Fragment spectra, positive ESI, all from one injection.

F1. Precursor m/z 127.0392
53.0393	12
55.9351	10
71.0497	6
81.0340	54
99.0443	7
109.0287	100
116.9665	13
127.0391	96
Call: Ion formula C6H7O3+; adduct and structure open. RT 0.6 min.
Peak assignments: 127.0391: precursor; 109.0287: C6H5O2+ (loss of H2O); 99.0443: C5H7O2+ (loss of CO); 81.0340: C5H5O+ (loss of CH2O2); 71.0497: C4H7O+ (loss of C2O2); 53.0393: C4H5+ (loss of C2H2O3)

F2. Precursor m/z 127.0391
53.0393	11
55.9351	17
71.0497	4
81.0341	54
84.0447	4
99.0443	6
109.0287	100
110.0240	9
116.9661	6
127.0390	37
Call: Ion formula C6H7O3+; adduct and structure open. RT 0.4 min.
Peak assignments: 127.0390: precursor; 109.0287: C6H5O2+ (loss of H2O); 99.0443: C5H7O2+ (loss of CO); 81.0341: C5H5O+ (loss of CH2O2); 71.0497: C4H7O+ (loss of C2O2); 53.0393: C4H5+ (loss of C2H2O3)

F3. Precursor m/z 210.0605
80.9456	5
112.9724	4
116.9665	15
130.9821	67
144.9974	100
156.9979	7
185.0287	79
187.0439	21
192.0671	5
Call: No confident match or formula. RT 0.5 min.

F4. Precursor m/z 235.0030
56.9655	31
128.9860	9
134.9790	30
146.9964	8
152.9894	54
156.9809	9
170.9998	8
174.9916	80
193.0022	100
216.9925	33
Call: Unassigned. RT 0.3 min.

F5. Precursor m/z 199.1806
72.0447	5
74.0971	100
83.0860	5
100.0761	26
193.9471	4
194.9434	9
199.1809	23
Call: C11H23N2O+; most likely C11H22N2O as [M+H]+. No structure assigned. Class: Organic carbonic acids and derivatives. RT 0.2 min.
Structure candidates for C11H22N2O [M+H]+, most likely first: 20% 3-cyclohexyl-1,1-diethylurea, CCN(CC)C(=O)NC1CCCCC1; 80% none of these
Peak assignments: 199.1809: precursor; 100.0761: C5H10NO+ (loss of C6H13N); 83.0860: C6H11+; 74.0971: C4H12N+; 72.0447: C3H6NO+

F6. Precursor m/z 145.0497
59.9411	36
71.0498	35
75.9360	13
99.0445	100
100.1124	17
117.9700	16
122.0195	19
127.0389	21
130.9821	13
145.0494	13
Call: Ion formula C6H9O4+; adduct and structure open. May be an in-source fragment. RT 0.5 min.
Peak assignments: 145.0494: precursor; 127.0389: C6H7O3+ (loss of H2O); 99.0445: C5H7O2+ (loss of CH2O2); 71.0498: C4H7O+ (loss of C2H2O3)

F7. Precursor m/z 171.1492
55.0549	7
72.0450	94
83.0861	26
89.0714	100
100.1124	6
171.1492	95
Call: C9H19N2O+; most likely C9H18N2O as [M+H]+. No structure assigned. RT 0.1 min.
Structure candidates for C9H18N2O [M+H]+, most likely first: 28% 3-Cyclohexyl-1,1-dimethylurea, CN(C)C(=O)NC1CCCCC1; 72% none of these
Peak assignments: 171.1492: precursor; 100.1124: C6H14N+ (loss of C3H5NO); 89.0714: C3H9N2O+ (loss of C6H10); 83.0861: C6H11+ (loss of C3H8N2O); 72.0450: C3H6NO+ (loss of C6H13N); 55.0549: C4H7+

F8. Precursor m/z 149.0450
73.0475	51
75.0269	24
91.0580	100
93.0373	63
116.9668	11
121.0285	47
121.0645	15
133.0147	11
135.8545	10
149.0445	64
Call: No annotation. RT 0.7 min.

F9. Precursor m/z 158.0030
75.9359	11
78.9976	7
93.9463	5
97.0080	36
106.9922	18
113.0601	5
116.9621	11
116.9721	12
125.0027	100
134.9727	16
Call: Unknown. RT 0.3 min.

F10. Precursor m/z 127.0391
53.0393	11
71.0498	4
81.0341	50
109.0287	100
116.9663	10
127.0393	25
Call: Ion formula C6H7O3+; adduct and structure open. RT 0.1 min.
Peak assignments: 127.0393: precursor; 109.0287: C6H5O2+ (loss of H2O); 81.0341: C5H5O+ (loss of CH2O2); 53.0393: C4H5+ (loss of C2H2O3)

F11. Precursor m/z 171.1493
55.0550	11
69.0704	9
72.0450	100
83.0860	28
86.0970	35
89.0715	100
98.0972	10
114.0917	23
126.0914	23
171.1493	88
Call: C9H19N2O+; most likely C9H18N2O as [M+H]+. No structure assigned. RT 0.7 min.
Structure candidates for C9H18N2O [M+H]+, most likely first: 37% 3-Cyclohexyl-1,1-dimethylurea, CN(C)C(=O)NC1CCCCC1; 63% none of these
Peak assignments: 171.1493: precursor; 126.0914: C7H12NO+ (loss of C2H7N); 114.0917: C6H12NO+ (loss of C3H7N); 98.0972: C6H12N+ (loss of C3H7NO); 89.0715: C3H9N2O+ (loss of C6H10); 86.0970: C5H12N+ (loss of C4H7NO); 83.0860: C6H11+ (loss of C3H8N2O); 72.0450: C3H6NO+ (loss of C6H13N); 69.0704: C5H9+; 55.0550: C4H7+

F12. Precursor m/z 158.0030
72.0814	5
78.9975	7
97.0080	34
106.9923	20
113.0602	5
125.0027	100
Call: Unknown. RT 0.6 min.

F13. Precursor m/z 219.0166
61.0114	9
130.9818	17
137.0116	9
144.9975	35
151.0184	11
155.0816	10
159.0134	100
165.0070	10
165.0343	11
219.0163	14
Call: No annotation. RT 0.4 min.

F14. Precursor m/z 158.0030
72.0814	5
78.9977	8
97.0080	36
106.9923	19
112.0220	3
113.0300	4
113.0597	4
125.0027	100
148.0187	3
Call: Not annotated. RT 0.5 min.

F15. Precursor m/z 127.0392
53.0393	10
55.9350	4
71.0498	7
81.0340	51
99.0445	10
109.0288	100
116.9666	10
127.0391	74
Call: Ion formula C6H7O3+; adduct and structure open. RT 0.7 min.
Peak assignments: 127.0391: precursor; 109.0288: C6H5O2+ (loss of H2O); 99.0445: C5H7O2+ (loss of CO); 81.0340: C5H5O+ (loss of CH2O2); 71.0498: C4H7O+ (loss of C2O2); 53.0393: C4H5+ (loss of C2H2O3)

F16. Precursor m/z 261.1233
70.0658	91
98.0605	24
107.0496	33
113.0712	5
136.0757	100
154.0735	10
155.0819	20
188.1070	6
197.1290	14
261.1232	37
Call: cyclo(tyrosyl-prolyl), C14H16N2O3, [M+H]+, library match (level 2). SMILES C1CCC2C(O)=NC(Cc3ccc(O)cc3)C(=O)N12. Belongs to Organic acids and derivatives / Carboxylic acids and derivatives. RT 0.6 min.
Peak assignments: 261.1232: precursor; 188.1070: C12H14NO+ (loss of C2H3NO2); 155.0819: C7H11N2O2+ from *C1N=C(O)C2CCCN2C1=O; 154.0735: C7H10N2O2+•; 136.0757: C8H10NO+ tyrosine immonium; 113.0712: C5H9N2O+; 107.0496: C7H7O+ hydroxybenzyl; 98.0605: C5H8NO+; 70.0658: C4H8N+ pyrrolinium (proline/pyrrolidine immonium)

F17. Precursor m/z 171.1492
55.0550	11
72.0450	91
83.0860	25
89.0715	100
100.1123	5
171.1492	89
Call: C9H19N2O+; most likely C9H18N2O as [M+H]+. No structure assigned. RT 0.2 min.
Structure candidates for C9H18N2O [M+H]+, most likely first: 28% 3-Cyclohexyl-1,1-dimethylurea, CN(C)C(=O)NC1CCCCC1; 72% none of these
Peak assignments: 171.1492: precursor; 100.1123: C6H14N+ (loss of C3H5NO); 89.0715: C3H9N2O+ (loss of C6H10); 83.0860: C6H11+ (loss of C3H8N2O); 72.0450: C3H6NO+ (loss of C6H13N); 55.0550: C4H7+

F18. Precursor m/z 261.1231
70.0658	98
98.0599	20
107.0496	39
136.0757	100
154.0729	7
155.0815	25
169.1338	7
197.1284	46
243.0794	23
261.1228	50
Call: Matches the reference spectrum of cyclo(tyrosyl-prolyl). Formula C14H16N2O3, ion [M+H]+, structure O=C1C(Cc2ccc(O)cc2)N=C(O)C2CCCN12. Belongs to Organic acids and derivatives > Carboxylic acids and derivatives. RT 0.4 min.
Peak assignments: 261.1228: precursor; 155.0815: C7H11N2O2+ from *C1N=C(O)C2CCCN2C1=O; 136.0757: C8H10NO+ tyrosine immonium; 107.0496: C7H7O+ hydroxybenzyl; 98.0599: C5H8NO+; 70.0658: C4H8N+ pyrrolinium (proline/pyrrolidine immonium)

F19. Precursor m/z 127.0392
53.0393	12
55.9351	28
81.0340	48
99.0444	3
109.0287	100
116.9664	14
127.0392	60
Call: Ion formula C6H7O3+; adduct and structure open. RT 0.4 min.
Peak assignments: 127.0392: precursor; 109.0287: C6H5O2+ (loss of H2O); 81.0340: C5H5O+ (loss of CH2O2); 53.0393: C4H5+ (loss of C2H2O3)

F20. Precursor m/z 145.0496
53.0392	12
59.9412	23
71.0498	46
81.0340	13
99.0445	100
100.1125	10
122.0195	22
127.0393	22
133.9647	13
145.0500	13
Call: Ion formula C6H9O4+; adduct and structure open. May be an in-source fragment. RT 0.7 min.
Peak assignments: 145.0500: precursor; 127.0393: C6H7O3+ (loss of H2O); 99.0445: C5H7O2+ (loss of CH2O2); 81.0340: C5H5O+ (loss of CH2O2 + H2O); 71.0498: C4H7O+ (loss of C2H2O3); 53.0392: C4H5+ (loss of C2H4O4)

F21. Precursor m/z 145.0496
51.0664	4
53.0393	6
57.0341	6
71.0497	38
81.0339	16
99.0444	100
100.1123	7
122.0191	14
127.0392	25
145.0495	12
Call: Ion formula C6H9O4+; adduct and structure open. May be an in-source fragment. RT 0.2 min.
Peak assignments: 145.0495: precursor; 127.0392: C6H7O3+ (loss of H2O); 99.0444: C5H7O2+ (loss of CH2O2); 81.0339: C5H5O+ (loss of CH2O2 + H2O); 71.0497: C4H7O+ (loss of C2H2O3); 57.0341: C3H5O+ (loss of C3H4O3); 53.0393: C4H5+ (loss of C2H4O4)

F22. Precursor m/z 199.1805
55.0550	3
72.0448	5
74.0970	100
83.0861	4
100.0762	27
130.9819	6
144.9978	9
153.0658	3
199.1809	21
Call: C11H23N2O+; most likely C11H22N2O as [M+H]+. No structure assigned. Class: Organic carbonic acids and derivatives. RT 0.5 min.
Structure candidates for C11H22N2O [M+H]+, most likely first: 20% 3-cyclohexyl-1,1-diethylurea, CCN(CC)C(=O)NC1CCCCC1; 80% none of these
Peak assignments: 199.1809: precursor; 100.0762: C5H10NO+ (loss of C6H13N); 74.0970: C4H12N+; 72.0448: C3H6NO+

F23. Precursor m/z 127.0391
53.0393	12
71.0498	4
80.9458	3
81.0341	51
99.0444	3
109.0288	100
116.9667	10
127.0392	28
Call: Ion formula C6H7O3+; adduct and structure open. RT 0.2 min.
Peak assignments: 127.0392: precursor; 109.0288: C6H5O2+ (loss of H2O); 81.0341: C5H5O+ (loss of CH2O2); 53.0393: C4H5+ (loss of C2H2O3)

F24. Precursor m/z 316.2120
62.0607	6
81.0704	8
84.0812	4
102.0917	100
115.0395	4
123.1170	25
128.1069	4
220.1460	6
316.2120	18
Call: C16H30NO5+; most likely C16H29NO5 as [M+H]+. No structure assigned. Class: Fatty Acyls. RT 0.7 min.
Structure candidates for C16H29NO5 [M+H]+, most likely first: 11% COC(=O)CCC(=O)OCCN1C(C)(C)CC(O)CC1(C)C; 3% CC1(C)CC(OC(=O)CCCC(=O)O)CC(C)(C)N1CCO (in silico); 3% COC(=O)CCC(=O)OC1CC(C)(C)N(CCO)C(C)(C)C1 (in silico); 83% none of these
Peak assignments: 316.2120: precursor; 128.1069: C7H14NO+; 123.1170: C9H15+; 102.0917: C5H12NO+; 81.0704: C6H9+; 62.0607: C2H8NO+

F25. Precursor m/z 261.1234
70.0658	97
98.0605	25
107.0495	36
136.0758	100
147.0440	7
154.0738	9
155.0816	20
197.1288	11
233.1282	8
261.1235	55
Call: C14H16N2O3, seen as [M+H]+. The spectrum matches cyclo(tyrosyl-prolyl), O=C1C(Cc2ccc(O)cc2)N=C(O)C2CCCN12 (MSI level 2). Belongs to Organic acids and derivatives > Carboxylic acids and derivatives. RT 0.5 min.
Peak assignments: 261.1235: precursor; 233.1282: C13H17N2O2+ (loss of CO); 155.0816: C7H11N2O2+ from *C1N=C(O)C2CCCN2C1=O; 147.0440: C9H7O2+; 136.0758: C8H10NO+ tyrosine immonium; 107.0495: C7H7O+ hydroxybenzyl; 98.0605: C5H8NO+; 70.0658: C4H8N+ pyrrolinium (proline/pyrrolidine immonium)

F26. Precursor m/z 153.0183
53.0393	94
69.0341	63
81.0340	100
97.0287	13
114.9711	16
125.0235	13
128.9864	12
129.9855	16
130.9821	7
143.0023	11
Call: Ion formula C7H5O4+; adduct and structure open. RT 0.5 min.
Peak assignments: 125.0235: C6H5O3+ (loss of CO); 97.0287: C5H5O2+ (loss of C2O2); 81.0340: C5H5O+ (loss of C2O3); 69.0341: C4H5O+ (loss of C3O3); 53.0393: C4H5+ (loss of C3O4)

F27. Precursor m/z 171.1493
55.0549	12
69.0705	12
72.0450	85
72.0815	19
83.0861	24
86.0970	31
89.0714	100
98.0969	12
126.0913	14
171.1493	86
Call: C9H19N2O+; most likely C9H18N2O as [M+H]+. No structure assigned. RT 0.6 min.
Structure candidates for C9H18N2O [M+H]+, most likely first: 37% 3-Cyclohexyl-1,1-dimethylurea, CN(C)C(=O)NC1CCCCC1; 63% none of these
Peak assignments: 171.1493: precursor; 126.0913: C7H12NO+ (loss of C2H7N); 98.0969: C6H12N+ (loss of C3H7NO); 89.0714: C3H9N2O+ (loss of C6H10); 86.0970: C5H12N+ (loss of C4H7NO); 83.0861: C6H11+ (loss of C3H8N2O); 72.0815: C4H10N+ (loss of C5H9NO); 72.0450: C3H6NO+ (loss of C6H13N); 69.0705: C5H9+; 55.0549: C4H7+

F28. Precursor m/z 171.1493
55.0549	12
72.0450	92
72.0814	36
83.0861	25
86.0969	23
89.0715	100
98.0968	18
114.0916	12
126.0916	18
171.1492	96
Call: C9H19N2O+; most likely C9H18N2O as [M+H]+. No structure assigned. RT 0.6 min.
Structure candidates for C9H18N2O [M+H]+, most likely first: 37% 3-Cyclohexyl-1,1-dimethylurea, CN(C)C(=O)NC1CCCCC1; 63% none of these
Peak assignments: 171.1492: precursor; 126.0916: C7H12NO+ (loss of C2H7N); 114.0916: C6H12NO+ (loss of C3H7N); 98.0968: C6H12N+ (loss of C3H7NO); 89.0715: C3H9N2O+ (loss of C6H10); 86.0969: C5H12N+ (loss of C4H7NO); 83.0861: C6H11+ (loss of C3H8N2O); 72.0814: C4H10N+ (loss of C5H9NO); 72.0450: C3H6NO+ (loss of C6H13N); 55.0549: C4H7+

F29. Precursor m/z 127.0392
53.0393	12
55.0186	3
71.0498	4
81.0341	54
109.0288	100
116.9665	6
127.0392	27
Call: Ion formula C6H7O3+; adduct and structure open. RT 0.3 min.
Peak assignments: 127.0392: precursor; 109.0288: C6H5O2+ (loss of H2O); 81.0341: C5H5O+ (loss of CH2O2); 53.0393: C4H5+ (loss of C2H2O3)

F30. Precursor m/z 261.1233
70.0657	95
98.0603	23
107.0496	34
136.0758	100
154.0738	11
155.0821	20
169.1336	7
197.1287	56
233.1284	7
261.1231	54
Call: C14H16N2O3, seen as [M+H]+. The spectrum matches cyclo(tyrosyl-prolyl), O=C1C(Cc2ccc(O)cc2)N=C(O)C2CCCN12 (MSI level 2). Compound class: Organic acids and derivatives > Carboxylic acids and derivatives. RT 0.8 min.
Peak assignments: 261.1231: precursor; 233.1284: C13H17N2O2+ (loss of CO); 155.0821: C7H11N2O2+ from *C1N=C(O)C2CCCN2C1=O; 154.0738: C7H10N2O2+•; 136.0758: C8H10NO+ tyrosine immonium; 107.0496: C7H7O+ hydroxybenzyl; 98.0603: C5H8NO+; 70.0657: C4H8N+ pyrrolinium (proline/pyrrolidine immonium)

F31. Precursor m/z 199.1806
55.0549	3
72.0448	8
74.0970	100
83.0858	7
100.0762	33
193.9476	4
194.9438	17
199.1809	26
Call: C11H23N2O+; most likely C11H22N2O as [M+H]+. No structure assigned. Class: Organic carbonic acids and derivatives. RT 0.1 min.
Structure candidates for C11H22N2O [M+H]+, most likely first: 20% 3-cyclohexyl-1,1-diethylurea, CCN(CC)C(=O)NC1CCCCC1; 80% none of these
Peak assignments: 199.1809: precursor; 100.0762: C5H10NO+ (loss of C6H13N); 83.0858: C6H11+; 74.0970: C4H12N+; 72.0448: C3H6NO+

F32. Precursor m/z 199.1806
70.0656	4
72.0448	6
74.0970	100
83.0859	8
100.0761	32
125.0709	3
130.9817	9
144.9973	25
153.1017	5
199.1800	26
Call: C11H23N2O+; most likely C11H22N2O as [M+H]+. No structure assigned. Class: Organic carbonic acids and derivatives. RT 0.5 min.
Structure candidates for C11H22N2O [M+H]+, most likely first: 46% 3-cyclohexyl-1,1-diethylurea, CCN(CC)C(=O)NC1CCCCC1; 54% none of these
Peak assignments: 199.1800: precursor; 100.0761: C5H10NO+ (loss of C6H13N); 83.0859: C6H11+; 74.0970: C4H12N+; 72.0448: C3H6NO+; 70.0656: C4H8N+

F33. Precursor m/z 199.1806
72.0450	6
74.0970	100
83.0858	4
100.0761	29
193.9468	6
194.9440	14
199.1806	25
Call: C11H23N2O+; most likely C11H22N2O as [M+H]+. No structure assigned. Class: Organic carbonic acids and derivatives. RT 0.1 min.
Structure candidates for C11H22N2O [M+H]+, most likely first: 20% 3-cyclohexyl-1,1-diethylurea, CCN(CC)C(=O)NC1CCCCC1; 80% none of these
Peak assignments: 199.1806: precursor; 100.0761: C5H10NO+ (loss of C6H13N); 74.0970: C4H12N+; 72.0450: C3H6NO+

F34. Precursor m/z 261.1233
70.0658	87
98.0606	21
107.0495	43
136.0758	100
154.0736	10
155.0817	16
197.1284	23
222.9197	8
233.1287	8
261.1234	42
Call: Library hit: cyclo(tyrosyl-prolyl); C14H16N2O3; [M+H]+; C1(O)=NC(Cc2ccc(O)cc2)C(=O)N2CCCC12. Compound class: Organic acids and derivatives > Carboxylic acids and derivatives. RT 0.7 min.
Peak assignments: 261.1234: precursor; 233.1287: C13H17N2O2+ (loss of CO); 155.0817: C7H11N2O2+ from *C1N=C(O)C2CCCN2C1=O; 154.0736: C7H10N2O2+•; 136.0758: C8H10NO+ tyrosine immonium; 107.0495: C7H7O+ hydroxybenzyl; 98.0606: C5H8NO+; 70.0658: C4H8N+ pyrrolinium (proline/pyrrolidine immonium)

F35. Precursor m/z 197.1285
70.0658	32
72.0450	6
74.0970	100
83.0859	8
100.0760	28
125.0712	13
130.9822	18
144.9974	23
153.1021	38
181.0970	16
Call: Ion formula C10H17N2O2+; adduct and structure open. RT 0.4 min.
Peak assignments: 181.0970: C9H13N2O2+ (loss of CH4); 153.1021: C8H13N2O+ (loss of C2H4O); 125.0712: C6H9N2O+ (loss of C4H8O); 100.0760: C5H10NO+ (loss of C5H7NO); 83.0859: C6H11+; 74.0970: C4H12N+; 72.0450: C3H6NO+; 70.0658: C4H8N+

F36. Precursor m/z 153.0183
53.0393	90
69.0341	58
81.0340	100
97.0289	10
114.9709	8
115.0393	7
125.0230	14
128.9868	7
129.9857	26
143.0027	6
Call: Ion formula C7H5O4+; adduct and structure open. RT 0.6 min.
Peak assignments: 125.0230: C6H5O3+ (loss of CO); 97.0289: C5H5O2+ (loss of C2O2); 81.0340: C5H5O+ (loss of C2O3); 69.0341: C4H5O+ (loss of C3O3); 53.0393: C4H5+ (loss of C3O4)

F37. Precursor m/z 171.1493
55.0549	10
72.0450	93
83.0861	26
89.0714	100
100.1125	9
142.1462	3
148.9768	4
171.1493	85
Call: C9H19N2O+; most likely C9H18N2O as [M+H]+. No structure assigned. RT 0.8 min.
Structure candidates for C9H18N2O [M+H]+, most likely first: 28% 3-Cyclohexyl-1,1-dimethylurea, CN(C)C(=O)NC1CCCCC1; 72% none of these
Peak assignments: 171.1493: precursor; 100.1125: C6H14N+ (loss of C3H5NO); 89.0714: C3H9N2O+ (loss of C6H10); 83.0861: C6H11+ (loss of C3H8N2O); 72.0450: C3H6NO+ (loss of C6H13N); 55.0549: C4H7+

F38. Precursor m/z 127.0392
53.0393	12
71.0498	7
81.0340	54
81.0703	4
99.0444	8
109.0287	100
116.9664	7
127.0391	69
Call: Ion formula C6H7O3+; adduct and structure open. RT 0.8 min.
Peak assignments: 127.0391: precursor; 109.0287: C6H5O2+ (loss of H2O); 99.0444: C5H7O2+ (loss of CO); 81.0340: C5H5O+ (loss of CH2O2); 71.0498: C4H7O+ (loss of C2O2); 53.0393: C4H5+ (loss of C2H2O3)

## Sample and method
Listed for the study as a whole: Botrytis cinerea, Bacillus subtilis
MS platform: Q Exactive HF
Preparation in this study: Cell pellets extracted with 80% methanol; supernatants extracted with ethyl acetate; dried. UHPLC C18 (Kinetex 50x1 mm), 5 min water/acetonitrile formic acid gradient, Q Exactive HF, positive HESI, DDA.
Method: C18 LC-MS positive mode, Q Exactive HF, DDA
Data set: Botrytis-Bacillus - Interaction
